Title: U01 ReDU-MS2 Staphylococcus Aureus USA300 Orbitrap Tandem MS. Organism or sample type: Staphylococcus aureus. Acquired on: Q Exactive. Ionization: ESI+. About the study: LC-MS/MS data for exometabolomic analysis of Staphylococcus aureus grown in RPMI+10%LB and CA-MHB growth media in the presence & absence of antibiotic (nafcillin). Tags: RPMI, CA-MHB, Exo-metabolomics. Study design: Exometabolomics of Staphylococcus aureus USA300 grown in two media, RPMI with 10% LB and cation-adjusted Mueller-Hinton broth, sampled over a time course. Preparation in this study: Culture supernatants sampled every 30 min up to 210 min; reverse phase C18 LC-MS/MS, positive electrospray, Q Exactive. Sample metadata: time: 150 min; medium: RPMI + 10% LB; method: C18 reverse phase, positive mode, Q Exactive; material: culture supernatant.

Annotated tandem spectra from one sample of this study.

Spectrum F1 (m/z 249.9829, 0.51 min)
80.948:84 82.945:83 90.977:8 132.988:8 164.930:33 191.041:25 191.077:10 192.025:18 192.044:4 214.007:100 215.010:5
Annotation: No confident match or formula.

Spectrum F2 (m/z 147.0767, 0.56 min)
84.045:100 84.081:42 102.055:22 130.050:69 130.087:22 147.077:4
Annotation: [M+H]+, C5H10N2O3, N=C(O)CCC(N)C(=O)O, Glutamine [level 2].
Annotated peaks: m/z 147.077 C5H11N2O3+ (precursor); m/z 130.050 C5H8NO3+ (NH3 lost); m/z 102.055 C4H8NO2+ (CH3NO lost); m/z 84.045 C4H6NO+ (CH5NO2 lost)

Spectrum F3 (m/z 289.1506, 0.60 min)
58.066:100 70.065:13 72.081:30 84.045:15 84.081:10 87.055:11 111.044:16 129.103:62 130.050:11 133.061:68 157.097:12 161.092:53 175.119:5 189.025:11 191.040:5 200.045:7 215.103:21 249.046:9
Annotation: Ion C11H21N4O5+, likely [M+H]+ of C11H20N4O5; structure open.
Chance of each structure for C11H20N4O5 [M+H]+: CCC(NC(=O)C(C)N)C(=O)NC(CC(N)=O)C(=O)O (in silico) (0.13); CCC(N)C(=O)NC(C)C(=O)NC(CC(N)=O)C(=O)O (in silico) (0.04); none of these (0.83)
Annotated peaks: m/z 215.103 C9H15N2O4+ (C2H6N2O lost); m/z 189.025 C4H5N4O5+; m/z 175.119 C6H15N4O2+; m/z 161.092 C6H13N2O3+; m/z 157.097 C7H13N2O2+; m/z 133.061 C4H9N2O3+; m/z 130.050 C5H8NO3+; m/z 129.103 C6H13N2O+; m/z 111.044 C6H7O2+; m/z 87.055 C3H7N2O+; m/z 84.081 C5H10N+; m/z 84.045 C4H6NO+; m/z 72.081 C4H10N+; m/z 70.065 C4H8N+; m/z 58.066 C3H8N+

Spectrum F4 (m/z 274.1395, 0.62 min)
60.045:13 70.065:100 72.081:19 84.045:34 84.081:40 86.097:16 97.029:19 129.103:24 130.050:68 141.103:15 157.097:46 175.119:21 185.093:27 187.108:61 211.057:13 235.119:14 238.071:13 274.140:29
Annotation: Ion C11H20N3O5+, likely [M+H]+ of C11H19N3O5; structure open.
Annotated peaks: m/z 274.140 C11H20N3O5+ (precursor); m/z 187.108 C8H15N2O3+ (C3H5NO2 lost); m/z 185.093 C8H13N2O3+ (C3H7NO2 lost); m/z 157.097 C7H13N2O2+; m/z 141.103 C7H13N2O+; m/z 130.050 C5H8NO3+; m/z 129.103 C6H13N2O+; m/z 97.029 C5H5O2+; m/z 86.097 C5H12N+; m/z 84.081 C5H10N+; m/z 84.045 C4H6NO+; m/z 72.081 C4H10N+; m/z 70.065 C4H8N+; m/z 60.045 C2H6NO+

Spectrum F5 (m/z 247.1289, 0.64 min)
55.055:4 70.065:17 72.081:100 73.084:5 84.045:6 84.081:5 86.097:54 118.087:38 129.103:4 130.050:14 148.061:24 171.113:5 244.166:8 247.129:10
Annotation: Ion C10H19N2O5+, likely [M+H]+ of C10H18N2O5; structure open.
Chance of each structure for C10H18N2O5 [M+H]+: Val-Glu, CC(C)C(N)C(=O)NC(CCC(=O)O)C(=O)O (0.30); gamma-glutamylvaline, CC(C)C(NC(=O)CCC(N)C(=O)O)C(=O)O (0.04); none of these (0.66)
Annotated peaks: m/z 247.129 C10H19N2O5+ (precursor); m/z 171.113 C8H15N2O2+ (C2H4O3 lost); m/z 148.061 C5H10NO4+ (C5H9NO lost); m/z 130.050 C5H8NO3+; m/z 129.103 C6H13N2O+; m/z 118.087 C5H12NO2+; m/z 86.097 C5H12N+; m/z 84.081 C5H10N+; m/z 84.045 C4H6NO+; m/z 72.081 C4H10N+; m/z 70.065 C4H8N+; m/z 55.055 C4H7+

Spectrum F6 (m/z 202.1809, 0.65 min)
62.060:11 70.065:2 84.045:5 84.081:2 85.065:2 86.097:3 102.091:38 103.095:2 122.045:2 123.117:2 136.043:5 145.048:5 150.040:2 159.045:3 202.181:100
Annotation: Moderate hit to 4-Hydroxy-1-(2-hydroxyethyl)-2,2,6,6-tetramethylpiperidine, CC1(C)CC(O)CC(C)(C)N1CCO; C11H23NO2 as [M+H]+. The formula is firmer than the structure.
Annotated peaks: m/z 202.181 C11H24NO2+ (precursor); m/z 123.117 C9H15+ (C2H9NO2 lost); m/z 102.091 C5H12NO+; m/z 85.065 C5H9O+; m/z 84.081 C5H10N+; m/z 62.060 C2H8NO+

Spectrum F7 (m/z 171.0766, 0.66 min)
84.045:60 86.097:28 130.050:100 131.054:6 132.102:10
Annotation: Ion formula C7H11N2O3+; adduct and structure open. Likely class: Carboxylic acids and derivatives.
Annotated peaks: m/z 130.050 C5H8NO3+ (C2H3N lost); m/z 84.045 C4H6NO+ (C3H5NO2 lost)

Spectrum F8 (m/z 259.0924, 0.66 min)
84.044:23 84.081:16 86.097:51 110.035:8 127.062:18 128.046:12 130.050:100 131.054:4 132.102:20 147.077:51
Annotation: Ion formula C10H15N2O6+; adduct and structure open. Likely class: Carboxylic acids and derivatives.
Annotated peaks: m/z 147.077 C5H11N2O3+; m/z 130.050 C5H8NO3+; m/z 86.097 C5H12N+; m/z 84.081 C5H10N+; m/z 84.044 C4H6NO+

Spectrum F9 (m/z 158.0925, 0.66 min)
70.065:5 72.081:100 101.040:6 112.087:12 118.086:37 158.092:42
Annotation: Ion formula C6H12N3O2+; adduct and structure open.
Annotated peaks: m/z 158.092 C6H12N3O2+ (precursor); m/z 118.086 C5H12NO2+ (CN2 lost); m/z 112.087 C5H10N3+ (CH2O2 lost); m/z 72.081 C4H10N+ (C2H2N2O2 lost); m/z 70.065 C4H8N+ (C2H4N2O2 lost)

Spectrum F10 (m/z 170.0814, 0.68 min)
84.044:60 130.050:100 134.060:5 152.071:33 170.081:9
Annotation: Ion C8H12NO3+, likely [M+H]+ of C8H11NO3; structure open.
Chance of each structure for C8H11NO3 [M+H]+: pyridoxine, Cc1ncc(CO)c(CO)c1O (0.35); none of these (0.65)
Annotated peaks: m/z 170.081 C8H12NO3+ (precursor); m/z 152.071 C8H10NO2+ (H2O lost); m/z 134.060 C8H8NO+ (2 H2O lost); m/z 130.050 C5H8NO3+ (C3H4 lost); m/z 84.044 C4H6NO+ (C4H6O2 lost)

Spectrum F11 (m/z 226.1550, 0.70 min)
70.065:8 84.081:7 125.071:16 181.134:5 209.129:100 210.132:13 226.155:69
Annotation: Ion C11H20N3O2+, likely [M+H]+ of C11H19N3O2; structure open.
Chance of each structure for C11H19N3O2 [M+H]+: NCCCCC1NC(=O)C2CCCN2C1=O (0.40); none of these (0.60)
Annotated peaks: m/z 226.155 C11H20N3O2+ (precursor); m/z 209.129 C11H17N2O2+ (NH3 lost); m/z 181.134 C10H17N2O+ (CH3NO lost); m/z 125.071 C6H9N2O+; m/z 84.081 C5H10N+; m/z 70.065 C4H8N+

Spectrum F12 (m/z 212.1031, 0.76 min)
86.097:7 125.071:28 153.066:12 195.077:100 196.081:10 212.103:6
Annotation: Ion C9H14N3O3+, likely [M+H]+ of C9H13N3O3; structure open.
Chance of each structure for C9H13N3O3 [M+H]+: NC(=O)CC1NC(=O)C2CCCN2C1=O (in silico) (0.21); none of these (0.79)
Annotated peaks: m/z 212.103 C9H14N3O3+ (precursor); m/z 195.077 C9H11N2O3+ (NH3 lost); m/z 153.066 C7H9N2O2+ (C2H5NO lost); m/z 125.071 C6H9N2O+ (C3H5NO2 lost); m/z 86.097 C5H12N+

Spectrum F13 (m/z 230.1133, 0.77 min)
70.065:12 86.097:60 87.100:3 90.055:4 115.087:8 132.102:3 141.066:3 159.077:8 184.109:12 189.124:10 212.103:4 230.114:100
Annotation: Ion formula C9H16N3O4+; adduct and structure open.
Annotated peaks: m/z 230.114 C9H16N3O4+ (precursor); m/z 212.103 C9H14N3O3+ (H2O lost); m/z 184.109 C8H14N3O2+ (CH2O2 lost); m/z 159.077 C6H11N2O3+ (C3H5NO lost); m/z 141.066 C6H9N2O2+ (C3H7NO2 lost); m/z 132.102 C6H14NO2+ (C3H2N2O2 lost); m/z 115.087 C5H11N2O+; m/z 90.055 C3H8NO2+; m/z 86.097 C5H12N+; m/z 70.065 C4H8N+

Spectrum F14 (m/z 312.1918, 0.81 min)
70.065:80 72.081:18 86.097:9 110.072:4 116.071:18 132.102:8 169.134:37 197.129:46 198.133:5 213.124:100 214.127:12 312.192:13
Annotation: [M+H]+ of Val-pro-pro (C15H25N3O4); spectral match. CC(C)C(N)C(=O)N1CCCC1C(=O)N1CCCC1C(=O)O.
Annotated peaks: m/z 312.192 C15H26N3O4+ (precursor); m/z 213.124 C10H17N2O3+ (*N1CCCC1C(=O)N1CCCC1C(=O)O); m/z 197.129 C10H17N2O2+ (*C(=O)C1CCCN1C(=O)C(N)C(C)C); m/z 169.134 C9H17N2O+ (*C1CCCN1C(=O)C(N)C(C)C); m/z 116.071 C5H10NO2+ (*N1CCCC1C(=O)O); m/z 72.081 C4H10N+ valine immonium; m/z 70.065 C4H8N+ pyrrolinium (proline/pyrrolidine immonium)

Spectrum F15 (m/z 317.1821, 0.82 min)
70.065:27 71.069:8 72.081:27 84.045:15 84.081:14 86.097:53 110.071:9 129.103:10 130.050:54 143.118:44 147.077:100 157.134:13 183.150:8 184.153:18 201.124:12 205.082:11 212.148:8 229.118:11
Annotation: Ion C13H25N4O5+, likely [M+H]+ of C13H24N4O5; structure open.
Chance of each structure for C13H24N4O5 [M+H]+: Gly-Leu-Gln, CC(C)CC(NC(=O)CN)C(=O)NC(CCC(N)=O)C(=O)O (0.16); Gly-Ile-Gln, CCC(C)C(NC(=O)CN)C(=O)NC(CCC(N)=O)C(=O)O (0.12); none of these (0.72)
Annotated peaks: m/z 229.118 C10H17N2O4+ (C3H8N2O lost); m/z 205.082 C7H13N2O5+; m/z 201.124 C9H17N2O3+; m/z 183.150 C10H19N2O+; m/z 157.134 C8H17N2O+; m/z 147.077 C5H11N2O3+; m/z 143.118 C7H15N2O+; m/z 130.050 C5H8NO3+; m/z 129.103 C6H13N2O+; m/z 110.071 C5H8N3+; m/z 86.097 C5H12N+; m/z 84.081 C5H10N+; m/z 84.045 C4H6NO+; m/z 72.081 C4H10N+; m/z 70.065 C4H8N+

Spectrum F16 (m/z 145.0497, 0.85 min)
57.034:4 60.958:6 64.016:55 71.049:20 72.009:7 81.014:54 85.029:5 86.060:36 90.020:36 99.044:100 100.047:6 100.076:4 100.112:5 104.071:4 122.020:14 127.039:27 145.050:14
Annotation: Ion formula C6H9O4+; adduct and structure open.
Annotated peaks: m/z 145.050 C6H9O4+ (precursor); m/z 127.039 C6H7O3+ (H2O lost); m/z 99.044 C5H7O2+ (CH2O2 lost); m/z 85.029 C4H5O2+ (C2H4O2 lost); m/z 71.049 C4H7O+ (C2H2O3 lost); m/z 57.034 C3H5O+ (C3H4O3 lost)

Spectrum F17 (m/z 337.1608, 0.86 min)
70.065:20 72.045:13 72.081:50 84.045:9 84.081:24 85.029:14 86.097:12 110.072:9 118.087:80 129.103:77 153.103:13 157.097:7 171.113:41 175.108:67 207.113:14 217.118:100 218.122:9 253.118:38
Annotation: Ion C13H25N2O8+, likely [M+H]+ of C13H24N2O8; structure open.
Chance of each structure for C13H24N2O8 [M+H]+: CC(C)C(NC(=O)CNC1OC(CO)C(O)C(O)C1O)C(=O)O (in silico) (0.08); CC(C)C(NC(=O)CNC(C=O)C(O)C(O)C(O)CO)C(=O)O (in silico) (0.03); CC(C)C(NC(=O)CNC1C(O)OC(CO)C(O)C1O)C(=O)O (in silico) (0.03); none of these (0.86)
Annotated peaks: m/z 253.118 C12H17N2O4+ (CH8O4 lost); m/z 217.118 C9H17N2O4+; m/z 207.113 C11H15N2O2+; m/z 175.108 C7H15N2O3+; m/z 171.113 C8H15N2O2+; m/z 157.097 C7H13N2O2+; m/z 153.103 C8H13N2O+; m/z 129.103 C6H13N2O+; m/z 118.087 C5H12NO2+; m/z 86.097 C5H12N+; m/z 85.029 C4H5O2+; m/z 84.081 C5H10N+; m/z 84.045 C4H6NO+; m/z 72.081 C4H10N+; m/z 72.045 C3H6NO+; m/z 70.065 C4H8N+

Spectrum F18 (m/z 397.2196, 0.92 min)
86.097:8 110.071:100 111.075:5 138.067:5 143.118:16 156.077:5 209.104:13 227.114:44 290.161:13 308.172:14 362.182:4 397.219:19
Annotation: Ion C17H29N6O5+, likely [M+H]+ of C17H28N6O5; structure open. Likely class: Polypeptides.
Chance of each structure for C17H28N6O5 [M+H]+: CC(C)CC(NC(=O)CN)C(=O)NC(Cc1cnc[nH]1)C(=O)NC(C)C(=O)O (in silico) (0.12); CCC(C)C(NC(=O)CN)C(=O)NC(Cc1cnc[nH]1)C(=O)NC(C)C(=O)O (in silico) (0.10); none of these (0.78)
Annotated peaks: m/z 397.219 C17H29N6O5+ (precursor); m/z 362.182 C17H24N5O4+ (H2O + NH3 lost); m/z 308.172 C14H22N5O3+ (C3H7NO2 lost); m/z 290.161 C14H20N5O2+; m/z 227.114 C9H15N4O3+; m/z 209.104 C9H13N4O2+; m/z 156.077 C6H10N3O2+; m/z 143.118 C7H15N2O+; m/z 138.067 C6H8N3O+; m/z 110.071 C5H8N3+; m/z 86.097 C5H12N+

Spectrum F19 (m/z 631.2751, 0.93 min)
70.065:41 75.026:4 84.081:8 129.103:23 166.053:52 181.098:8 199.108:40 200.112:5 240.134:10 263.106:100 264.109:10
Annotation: Ion formula C26H43N6O10S+; adduct and structure open.
Annotated peaks: m/z 240.134 C11H18N3O3+; m/z 199.108 C9H15N2O3+; m/z 181.098 C9H13N2O2+; m/z 166.053 C5H12NO3S+; m/z 129.103 C6H13N2O+; m/z 84.081 C5H10N+; m/z 75.026 C3H7S+; m/z 70.065 C4H8N+

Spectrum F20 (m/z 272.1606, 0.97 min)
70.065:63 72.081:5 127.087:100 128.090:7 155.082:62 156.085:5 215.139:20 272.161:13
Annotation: Ion formula C12H22N3O4+; adduct and structure open.
Annotated peaks: m/z 272.161 C12H22N3O4+ (precursor); m/z 215.139 C10H19N2O3+ (C2H3NO lost); m/z 155.082 C7H11N2O2+; m/z 127.087 C6H11N2O+; m/z 72.081 C4H10N+; m/z 70.065 C4H8N+

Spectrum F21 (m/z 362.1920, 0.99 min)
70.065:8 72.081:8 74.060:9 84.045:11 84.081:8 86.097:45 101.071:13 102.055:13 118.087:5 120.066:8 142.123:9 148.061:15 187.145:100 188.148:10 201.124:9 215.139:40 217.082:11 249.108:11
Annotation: Ion C15H28N3O7+, likely [M+H]+ of C15H27N3O7; structure open.
Chance of each structure for C15H27N3O7 [M+H]+: Leu-Thr-Glu, CC(C)CC(N)C(=O)NC(C(=O)NC(CCC(=O)O)C(=O)O)C(C)O (0.12); Ile-Thr-Glu, CCC(C)C(N)C(=O)NC(C(=O)NC(CCC(=O)O)C(=O)O)C(C)O (0.09); none of these (0.79)
Annotated peaks: m/z 249.108 C9H17N2O6+; m/z 217.082 C8H13N2O5+; m/z 215.139 C10H19N2O3+; m/z 201.124 C9H17N2O3+; m/z 187.145 C9H19N2O2+; m/z 148.061 C5H10NO4+; m/z 142.123 C8H16NO+; m/z 120.066 C4H10NO3+; m/z 118.087 C5H12NO2+; m/z 102.055 C4H8NO2+; m/z 101.071 C4H9N2O+; m/z 86.097 C5H12N+; m/z 84.081 C5H10N+; m/z 84.045 C4H6NO+; m/z 74.060 C3H8NO+; m/z 72.081 C4H10N+; m/z 70.065 C4H8N+

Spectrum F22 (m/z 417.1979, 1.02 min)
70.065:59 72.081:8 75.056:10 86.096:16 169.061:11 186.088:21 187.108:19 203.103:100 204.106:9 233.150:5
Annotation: Ion C17H29N4O8+, likely [M+H]+ of C17H28N4O8; structure open.
Chance of each structure for C17H28N4O8 [M+H]+: CC(C)C(NC(=O)C(N)CC(=O)O)C(=O)N1CCCC1C(=O)NC(CO)C(=O)O (in silico) (0.16); none of these (0.84)
Annotated peaks: m/z 233.150 C10H21N2O4+; m/z 203.103 C8H15N2O4+; m/z 187.108 C8H15N2O3+; m/z 186.088 C7H12N3O3+; m/z 169.061 C7H9N2O3+; m/z 86.096 C5H12N+; m/z 75.056 C2H7N2O+; m/z 72.081 C4H10N+; m/z 70.065 C4H8N+

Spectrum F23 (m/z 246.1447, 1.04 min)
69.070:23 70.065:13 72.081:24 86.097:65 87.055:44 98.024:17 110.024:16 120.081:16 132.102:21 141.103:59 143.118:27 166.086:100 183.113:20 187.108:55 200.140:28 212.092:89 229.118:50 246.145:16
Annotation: Ion formula C10H20N3O4+; adduct and structure open.
Annotated peaks: m/z 246.145 C10H20N3O4+ (precursor); m/z 229.118 C10H17N2O4+ (NH3 lost); m/z 200.140 C9H18N3O2+ (CH2O2 lost); m/z 187.108 C8H15N2O3+ (C2H5NO lost); m/z 183.113 C9H15N2O2+ (CH5NO2 lost); m/z 166.086 C9H12NO2+ (CH8N2O2 lost); m/z 143.118 C7H15N2O+; m/z 141.103 C7H13N2O+; m/z 132.102 C6H14NO2+; m/z 120.081 C8H10N+; m/z 110.024 C5H4NO2+; m/z 98.024 C4H4NO2+; m/z 87.055 C3H7N2O+; m/z 86.097 C5H12N+; m/z 72.081 C4H10N+; m/z 70.065 C4H8N+; m/z 69.070 C5H9+

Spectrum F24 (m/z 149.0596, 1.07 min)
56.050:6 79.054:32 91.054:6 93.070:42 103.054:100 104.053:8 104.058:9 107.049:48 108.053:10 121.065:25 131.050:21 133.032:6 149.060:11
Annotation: Ion formula C9H9O2+; adduct and structure open.
Annotated peaks: m/z 149.060 C9H9O2+ (precursor); m/z 131.050 C9H7O+ (H2O lost); m/z 121.065 C8H9O+ (CO lost); m/z 107.049 C7H7O+ (C2H2O lost); m/z 103.054 C8H7+ (CH2O2 lost); m/z 93.070 C7H9+ (C2O2 lost); m/z 91.054 C7H7+ (C2H2O2 lost); m/z 79.054 C6H7+ (C3H2O2 lost)

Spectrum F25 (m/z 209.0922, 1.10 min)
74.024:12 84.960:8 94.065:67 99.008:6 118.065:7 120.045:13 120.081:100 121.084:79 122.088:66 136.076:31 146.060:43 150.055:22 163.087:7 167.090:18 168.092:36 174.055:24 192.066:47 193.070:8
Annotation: Kynurenine, Nc1ccccc1C(=O)CC(N)C(=O)O; C10H12N2O3, [M+H]+. No standard was run.
Chance of each structure for C10H12N2O3 [M+H]+: Kynurenine, Nc1ccccc1C(=O)CC(N)C(=O)O (0.94); none of these (0.06)
Annotated peaks: m/z 192.066 C10H10NO3+ (NH3 lost); m/z 174.055 C10H8NO2+ (H2O + NH3 lost); m/z 163.087 C9H11N2O+ (CH2O2 lost); m/z 150.055 C8H8NO2+ (C2H5NO lost); m/z 146.060 C9H8NO+ (CH5NO2 lost); m/z 136.076 C8H10NO+ (*CC(=O)c1ccccc1N); m/z 120.081 C8H10N+ (C2H3NO3 lost); m/z 120.045 C7H6NO+ (*C(=O)c1ccccc1N); m/z 118.065 C8H8N+ (C2H5NO3 lost); m/z 99.008 C4H3O3+; m/z 94.065 C6H8N+ (*c1ccccc1N); m/z 74.024 C2H4NO2+

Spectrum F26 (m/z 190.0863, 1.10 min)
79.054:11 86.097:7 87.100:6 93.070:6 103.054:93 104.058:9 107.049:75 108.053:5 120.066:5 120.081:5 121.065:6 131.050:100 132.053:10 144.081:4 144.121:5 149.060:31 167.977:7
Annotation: Ion formula C11H12NO2+; adduct and structure open.
Annotated peaks: m/z 149.060 C9H9O2+ (C2H3N lost); m/z 144.081 C10H10N+ (CH2O2 lost); m/z 131.050 C9H7O+ (C2H5NO lost); m/z 121.065 C8H9O+ (C3H3NO lost); m/z 120.081 C8H10N+ (C3H2O2 lost); m/z 107.049 C7H7O+ (C4H5NO lost); m/z 103.054 C8H7+ (C3H5NO2 lost); m/z 93.070 C7H9+ (C4H3NO2 lost); m/z 79.054 C6H7+

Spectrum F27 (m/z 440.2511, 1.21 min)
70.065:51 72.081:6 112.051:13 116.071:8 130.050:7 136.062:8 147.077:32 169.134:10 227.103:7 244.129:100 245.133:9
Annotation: Ion C20H34N5O6+, likely [M+H]+ of C20H33N5O6; structure open.
Chance of each structure for C20H33N5O6 [M+H]+: CC(C)C(NC(=O)C1CCCN1)C(=O)N1CCCC1C(=O)NC(CCC(N)=O)C(=O)O (in silico) (0.22); none of these (0.78)
Annotated peaks: m/z 244.129 C10H18N3O4+; m/z 227.103 C10H15N2O4+; m/z 169.134 C9H17N2O+; m/z 147.077 C5H11N2O3+; m/z 136.062 C5H6N5+; m/z 130.050 C5H8NO3+; m/z 116.071 C5H10NO2+; m/z 112.051 C4H6N3O+; m/z 72.081 C4H10N+; m/z 70.065 C4H8N+

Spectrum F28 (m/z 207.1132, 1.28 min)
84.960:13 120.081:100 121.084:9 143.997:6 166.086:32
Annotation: Ion formula C11H15N2O2+; adduct and structure open.
Annotated peaks: m/z 166.086 C9H12NO2+ (C2H3N lost); m/z 120.081 C8H10N+ (C3H5NO2 lost)

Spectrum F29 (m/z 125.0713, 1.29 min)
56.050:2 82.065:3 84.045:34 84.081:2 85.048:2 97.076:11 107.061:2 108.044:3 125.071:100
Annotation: Ion formula C6H9N2O+; adduct and structure open.
Annotated peaks: m/z 125.071 C6H9N2O+ (precursor); m/z 108.044 C6H6NO+ (NH3 lost); m/z 107.061 C6H7N2+ (H2O lost); m/z 97.076 C5H9N2+ (CO lost); m/z 84.045 C4H6NO+ (C2H3N lost); m/z 82.065 C5H8N+ (HNCO lost); m/z 56.050 C3H6N+ (C3H3NO lost)
